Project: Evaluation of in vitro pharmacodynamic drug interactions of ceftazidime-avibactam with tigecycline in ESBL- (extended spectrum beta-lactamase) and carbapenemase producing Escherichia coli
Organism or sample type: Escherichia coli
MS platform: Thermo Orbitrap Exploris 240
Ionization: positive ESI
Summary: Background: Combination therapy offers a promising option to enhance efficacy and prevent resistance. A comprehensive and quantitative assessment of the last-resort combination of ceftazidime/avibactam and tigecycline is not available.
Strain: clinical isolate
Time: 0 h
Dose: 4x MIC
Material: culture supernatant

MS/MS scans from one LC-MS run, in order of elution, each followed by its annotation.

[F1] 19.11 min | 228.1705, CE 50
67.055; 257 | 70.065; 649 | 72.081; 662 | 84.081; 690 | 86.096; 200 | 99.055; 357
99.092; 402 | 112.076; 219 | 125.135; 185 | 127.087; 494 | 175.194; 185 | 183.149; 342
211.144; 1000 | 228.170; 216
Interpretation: Composition C11H22N3O2+; not identified further. Class: Carboxylic acids and derivatives. Estimated probability 0.97.
Chance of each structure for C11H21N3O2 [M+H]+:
  0.10 3-(4-aminobutyl)-6-propan-2-ylpiperazine-2,5-dione, CC(C)C1NC(=O)C(CCCCN)NC1=O (in silico)
  0.90 other

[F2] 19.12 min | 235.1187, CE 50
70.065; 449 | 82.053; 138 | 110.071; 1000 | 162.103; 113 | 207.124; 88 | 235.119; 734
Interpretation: [M+H]+ of Cyclo(his-pro) (C11H14N4O2); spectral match. O=C1NC(Cc2cnc[nH]2)C(=O)N2CCCC12

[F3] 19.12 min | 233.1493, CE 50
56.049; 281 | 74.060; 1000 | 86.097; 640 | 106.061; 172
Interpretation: Fragment formulas: 86.097 C5H12N+, 74.060 C3H8NO+. Likely formula C10H20N2O4 ([M+H]+, ion C10H21N2O4+). Class: Carboxylic acids and derivatives. Estimated probability 0.99.
Chance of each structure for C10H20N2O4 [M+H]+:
  0.11 Threonylleucine, CC(C)CC(NC(=O)C(N)C(C)O)C(=O)O
  0.05 Thr-Ile, CCC(C)C(NC(=O)C(N)C(C)O)C(=O)O
  0.84 other

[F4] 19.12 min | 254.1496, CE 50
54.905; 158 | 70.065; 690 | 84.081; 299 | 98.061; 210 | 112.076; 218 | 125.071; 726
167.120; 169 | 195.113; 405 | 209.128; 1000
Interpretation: Composition C12H20N3O3+; not identified further. Class: Carboxylic acids and derivatives. Estimated probability 0.92.

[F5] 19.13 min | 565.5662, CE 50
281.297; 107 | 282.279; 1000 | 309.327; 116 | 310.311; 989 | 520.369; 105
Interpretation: Likely formula C36H72N2O2 ([M+H]+, ion C36H73N2O2+). Estimated probability 0.99.
Chance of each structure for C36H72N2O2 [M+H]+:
  0.54 N-[2-(hexadecanoylamino)ethyl]octadecanamide, CCCCCCCCCCCCCCCCCC(=O)NCCNC(=O)CCCCCCCCCCCCCCC
  0.46 other

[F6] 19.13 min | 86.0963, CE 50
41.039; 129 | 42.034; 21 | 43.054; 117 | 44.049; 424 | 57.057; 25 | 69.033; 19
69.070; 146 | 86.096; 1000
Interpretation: Composition C5H12N+; not identified further. Estimated probability 1.00.

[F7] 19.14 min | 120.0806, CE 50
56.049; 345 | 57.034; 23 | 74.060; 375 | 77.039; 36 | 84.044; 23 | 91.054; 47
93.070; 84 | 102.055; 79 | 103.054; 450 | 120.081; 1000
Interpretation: Fragments: 103.054 C8H7+, 93.070 C7H9+, 91.054 C7H7+, 56.049 C3H6N+. Composition C8H10N+; not identified further. Possibly formed in the source. Estimated probability 1.00.

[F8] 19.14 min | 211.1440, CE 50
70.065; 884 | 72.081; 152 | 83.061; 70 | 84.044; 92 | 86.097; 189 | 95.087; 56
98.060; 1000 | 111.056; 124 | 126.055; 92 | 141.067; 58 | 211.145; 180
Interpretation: Composition C11H19N2O2+; not identified further. Class: Carboxylic acids and derivatives. Estimated probability 1.00.

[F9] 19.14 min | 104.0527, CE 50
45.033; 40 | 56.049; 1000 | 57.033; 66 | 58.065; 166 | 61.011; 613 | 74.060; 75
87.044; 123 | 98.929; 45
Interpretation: Composition C4H10NS+; not identified further. Possibly formed in the source. Estimated probability 1.00.

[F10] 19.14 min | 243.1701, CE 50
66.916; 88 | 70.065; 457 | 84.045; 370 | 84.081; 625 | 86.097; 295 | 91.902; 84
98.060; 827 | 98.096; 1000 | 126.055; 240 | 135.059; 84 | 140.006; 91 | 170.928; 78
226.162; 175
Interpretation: Main product ions: 98.096 C6H12N+, 98.060 C5H8NO+, 84.081 C5H10N+. Composition C12H23N2O3+; not identified further. Estimated probability 0.96.

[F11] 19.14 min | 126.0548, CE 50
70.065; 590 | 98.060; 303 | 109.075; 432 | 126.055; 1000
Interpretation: Main product ions: 98.060 C5H8NO+, 70.065 C4H8N+. Composition C6H8NO2+; not identified further. Estimated probability 0.99.

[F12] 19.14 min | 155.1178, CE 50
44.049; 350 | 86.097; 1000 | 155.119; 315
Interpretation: Likely formula C8H14N2O ([M+H]+, ion C8H15N2O+). Estimated probability 0.90.

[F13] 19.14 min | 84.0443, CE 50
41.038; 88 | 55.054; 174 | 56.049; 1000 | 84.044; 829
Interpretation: Main product ions: 56.049 C3H6N+, 41.038 C3H5+. Composition C4H6NO+; not identified further. Possibly formed in the source. Estimated probability 1.00.

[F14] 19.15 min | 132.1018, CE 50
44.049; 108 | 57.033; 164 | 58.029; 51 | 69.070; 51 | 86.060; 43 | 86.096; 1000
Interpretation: C6H13NO2, [M+H]+: Leucine or an isomer (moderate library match). CC(C)CC(N)C(=O)O Ambiguous: Norleucine (CCCCC(N)C(=O)O) fits too.

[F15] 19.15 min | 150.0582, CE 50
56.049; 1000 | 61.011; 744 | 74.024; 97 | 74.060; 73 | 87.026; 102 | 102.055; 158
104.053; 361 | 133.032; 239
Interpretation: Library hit: Methionine; C5H11NO2S; [M+H]+; CSCCC(N)C(=O)O.

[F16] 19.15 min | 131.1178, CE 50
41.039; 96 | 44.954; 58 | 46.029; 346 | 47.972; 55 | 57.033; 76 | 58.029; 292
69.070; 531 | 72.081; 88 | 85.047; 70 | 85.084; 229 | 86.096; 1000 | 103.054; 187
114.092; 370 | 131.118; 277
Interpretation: Likely formula C6H14N2O ([M+H]+, ion C6H15N2O+). Class: Carboxylic acids and derivatives. Estimated probability 0.97.
Chance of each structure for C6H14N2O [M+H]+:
  0.45 N-(5-aminopentyl)formamide, NCCCCCNC=O
  0.55 other

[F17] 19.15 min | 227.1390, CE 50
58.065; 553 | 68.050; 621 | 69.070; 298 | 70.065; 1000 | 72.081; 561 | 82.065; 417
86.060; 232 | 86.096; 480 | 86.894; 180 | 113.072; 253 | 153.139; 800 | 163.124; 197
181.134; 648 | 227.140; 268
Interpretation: Fragments: 181.134 C10H17N2O+, 153.139 C9H17N2+, 70.065 C4H8N+, 68.050 C4H6N+. Likely formula C11H18N2O3 ([M+H]+, ion C11H19N2O3+). Class: Carboxylic acids and derivatives. Estimated probability 0.96.
Chance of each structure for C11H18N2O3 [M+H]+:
  0.12 cyclo(L-Leu-L-4-Hyp), CC(C)CC1NC(=O)C2CC(O)CN2C1=O
  0.10 CC(C)CC1NC(=O)C2C(O)CCN2C1=O
  0.07 CCC(C)C1NC(=O)C2C(O)CCN2C1=O
  0.04 CCC(C)C1NC(=O)C2CCC(O)N2C1=O
  0.04 Staphyloamide A, CCC(C)C1NC(=O)C2(O)CCCN2C1=O
  0.63 other

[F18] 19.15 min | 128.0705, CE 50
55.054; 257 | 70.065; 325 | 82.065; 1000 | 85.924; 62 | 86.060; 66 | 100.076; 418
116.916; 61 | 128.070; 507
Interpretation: Composition C6H10NO2+; not identified further. Estimated probability 1.00.

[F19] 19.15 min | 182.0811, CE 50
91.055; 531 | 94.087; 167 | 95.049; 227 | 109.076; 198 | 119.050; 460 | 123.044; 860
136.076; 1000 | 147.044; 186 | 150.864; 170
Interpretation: [M+H]+ of Tyrosine (C9H11NO3); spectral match. NC(Cc1ccc(O)cc1)C(=O)O

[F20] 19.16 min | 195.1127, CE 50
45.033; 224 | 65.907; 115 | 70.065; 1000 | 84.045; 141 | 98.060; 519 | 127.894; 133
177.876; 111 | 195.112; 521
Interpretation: Fragment formulas: 98.060 C5H8NO+, 70.065 C4H8N+. Composition C10H15N2O2+; not identified further. Estimated probability 0.98.

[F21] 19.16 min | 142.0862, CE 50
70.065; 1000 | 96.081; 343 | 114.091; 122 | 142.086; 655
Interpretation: Peaks explained: 114.091 C6H12NO+, 96.081 C6H10N+, 70.065 C4H8N+. Composition C7H12NO2+; not identified further. Estimated probability 1.00.
Chance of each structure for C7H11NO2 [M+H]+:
  0.18 CC1OC(=O)C2CCCN12
  0.82 other

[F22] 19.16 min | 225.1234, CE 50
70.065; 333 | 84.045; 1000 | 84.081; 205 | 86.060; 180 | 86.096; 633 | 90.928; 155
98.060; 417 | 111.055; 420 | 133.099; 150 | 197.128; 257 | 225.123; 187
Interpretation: Composition C11H17N2O3+; not identified further. Estimated probability 1.00.

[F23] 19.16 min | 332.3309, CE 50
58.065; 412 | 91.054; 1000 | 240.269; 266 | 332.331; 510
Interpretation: Composition C23H42N+; not identified further. Class: Benzene and substituted derivatives. Estimated probability 1.00.

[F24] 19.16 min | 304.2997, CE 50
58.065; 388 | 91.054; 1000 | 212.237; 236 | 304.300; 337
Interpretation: Composition C21H38N+; not identified further. Estimated probability 1.00.

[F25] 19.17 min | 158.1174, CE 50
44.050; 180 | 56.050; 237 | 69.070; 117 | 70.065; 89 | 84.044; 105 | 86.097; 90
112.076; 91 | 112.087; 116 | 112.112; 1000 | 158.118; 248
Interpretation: Likely formula C8H15NO2 ([M+H]+, ion C8H16NO2+). Class: Carboxylic acids and derivatives. Estimated probability 0.85.
Chance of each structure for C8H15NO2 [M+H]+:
  0.19 2-(ethenylamino)-4-methylpentanoic acid, C=CNC(CC(C)C)C(=O)O
  0.09 2-methyl-4-(2-methylpropyl)-1,3-oxazolidin-5-one, CC(C)CC1NC(C)OC1=O
  0.06 2-(pentylideneamino)propanoic acid, CCCCC=NC(C)C(=O)O
  0.05 C=CNC(C(=O)O)C(C)CC (in silico)
  0.61 other

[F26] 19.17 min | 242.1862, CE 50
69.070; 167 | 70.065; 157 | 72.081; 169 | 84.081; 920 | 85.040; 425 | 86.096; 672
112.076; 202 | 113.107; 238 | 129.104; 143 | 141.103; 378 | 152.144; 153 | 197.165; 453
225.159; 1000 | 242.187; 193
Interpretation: Assigned ions: 225.159 C12H21N2O2+, 86.096 C5H12N+, 84.081 C5H10N+. Composition C12H24N3O2+; not identified further. Estimated probability 0.96.

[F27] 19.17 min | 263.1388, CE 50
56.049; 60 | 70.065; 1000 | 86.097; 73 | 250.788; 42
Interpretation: Fragment formulas: 86.097 C5H12N+, 70.065 C4H8N+, 56.049 C3H6N+. Best ion formula, uncertain: C14H19N2O3+. Estimated probability 0.80.

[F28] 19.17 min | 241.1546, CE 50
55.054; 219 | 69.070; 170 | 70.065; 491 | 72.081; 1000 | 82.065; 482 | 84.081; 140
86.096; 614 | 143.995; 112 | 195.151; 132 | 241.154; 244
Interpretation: Composition C12H21N2O3+; not identified further. Class: Carboxylic acids and derivatives. Estimated probability 1.00.

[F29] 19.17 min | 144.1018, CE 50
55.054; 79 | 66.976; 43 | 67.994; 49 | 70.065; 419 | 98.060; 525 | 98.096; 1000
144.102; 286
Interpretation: Composition C7H14NO2+; not identified further. Estimated probability 1.00.

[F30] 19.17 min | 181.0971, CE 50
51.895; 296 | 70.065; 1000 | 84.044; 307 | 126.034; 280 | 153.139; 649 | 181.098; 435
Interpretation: Fragment formulas: 84.044 C4H6NO+, 70.065 C4H8N+. Composition C9H13N2O2+; not identified further. Estimated probability 0.91.
